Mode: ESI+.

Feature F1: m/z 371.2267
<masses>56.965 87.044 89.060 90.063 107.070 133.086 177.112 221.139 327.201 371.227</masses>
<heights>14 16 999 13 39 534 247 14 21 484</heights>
<ann>"" "" "C4H9O2+" "" "" "C6H13O3+" "C8H17O4+" "" "" "C16H35O9+ precursor"</ann>
Interpretation: Ion formula C16H35O9+; adduct and structure open. Likely class: Organooxygen compounds. Elutes at 310 s.

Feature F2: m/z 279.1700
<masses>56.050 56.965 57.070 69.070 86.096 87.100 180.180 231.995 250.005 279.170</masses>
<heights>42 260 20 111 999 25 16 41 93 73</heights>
<ann>"C3H6N+" "" "" "C5H9+" "C5H12N+" "" "" "" "" "C15H23N2O3+ precursor"</ann>
Interpretation: Ion C15H23N2O3+, likely [M+H]+ of C15H22N2O3; structure open. Elutes at 352 s.

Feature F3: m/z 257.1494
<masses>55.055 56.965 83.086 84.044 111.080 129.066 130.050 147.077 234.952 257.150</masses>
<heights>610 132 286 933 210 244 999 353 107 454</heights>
<ann>"C4H7+" "" "C6H11+" "C4H6NO+" "C7H11O+" "C5H9N2O2+" "C5H8NO3+" "C5H11N2O3+" "" "C12H21N2O4+ precursor"</ann>
Interpretation: Ion C12H21N2O4+, likely [M+H]+ of C12H20N2O4; structure open. Likely class: Carboxylic acids and derivatives. Elutes at 365 s.
Structure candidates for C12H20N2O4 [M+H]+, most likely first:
0.06 5-amino-2-(hept-2-enoylamino)-5-oxopentanoic acid, CCCCC=CC(=O)NC(CCC(N)=O)C(=O)O (in silico)
0.04 N(2)-[(2E)-3-methylhex-2-enoyl]-glutamine, CCCC(C)=CC(=O)NC(CCC(N)=O)C(=O)O
0.90 other

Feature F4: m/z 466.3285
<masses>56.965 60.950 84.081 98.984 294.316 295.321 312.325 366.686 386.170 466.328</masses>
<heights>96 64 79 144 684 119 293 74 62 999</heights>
<ann>"" "" "C5H10N+" "H4O4P+" "C20H40N+" "" "C20H42NO+" "" "" "C23H49NO6P+ precursor"</ann>
Interpretation: Ion C23H49NO6P+, likely [M+H]+ of C23H48NO6P; structure open. Likely class: Glycerophospholipids. Elutes at 655 s.
Structure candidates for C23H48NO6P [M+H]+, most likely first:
0.09 CCCCCCCCC=CCCCCCCCCNCCOP(=O)(O)OCC(O)CO (in silico)
0.91 other

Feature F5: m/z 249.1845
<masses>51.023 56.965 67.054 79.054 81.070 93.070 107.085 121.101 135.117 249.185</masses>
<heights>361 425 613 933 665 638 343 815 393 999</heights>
<ann>"C4H3+" "" "C5H7+" "C6H7+" "C6H9+" "C7H9+" "C8H11+" "C9H13+" "C10H15+" "C16H25O2+ precursor"</ann>
Interpretation: Ion formula C16H25O2+; adduct and structure open. Elutes at 670 s.

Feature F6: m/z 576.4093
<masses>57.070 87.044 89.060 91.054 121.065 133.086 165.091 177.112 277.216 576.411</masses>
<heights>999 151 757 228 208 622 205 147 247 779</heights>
<ann>"C4H9+" "C4H7O2+" "C4H9O2+" "C7H7+" "C8H9O+" "C6H13O3+" "C10H13O2+" "C8H17O4+" "C18H29O2+" "C30H58NO9+ precursor"</ann>
Interpretation: Ion C30H58NO9+, likely [M+NH4]+ of C30H54O9; structure open. Elutes at 766 s.
Structure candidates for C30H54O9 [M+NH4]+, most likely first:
0.53 Anapoe-X-114, CC(C)(C)CC(C)(C)c1ccc(OCCOCCOCCOCCOCCOCCOCCOCCO)cc1
0.11 CCCCCCCCc1ccc(OCCOCCOCCOCCOCCOCCOCCOCCO)cc1
0.36 other

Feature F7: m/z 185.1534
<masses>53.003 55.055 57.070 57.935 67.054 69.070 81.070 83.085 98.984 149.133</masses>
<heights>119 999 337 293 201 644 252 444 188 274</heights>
<ann>"C3HO+" "C4H7+" "C4H9+" "" "C5H7+" "C5H9+" "C6H9+" "C6H11+" "" "C11H17+"</ann>
Interpretation: Ion formula C11H21O2+; adduct and structure open. Likely class: Lactones. Elutes at 919 s.

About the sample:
Species: Homo sapiens
Mass spectrometer: Q Exactive
This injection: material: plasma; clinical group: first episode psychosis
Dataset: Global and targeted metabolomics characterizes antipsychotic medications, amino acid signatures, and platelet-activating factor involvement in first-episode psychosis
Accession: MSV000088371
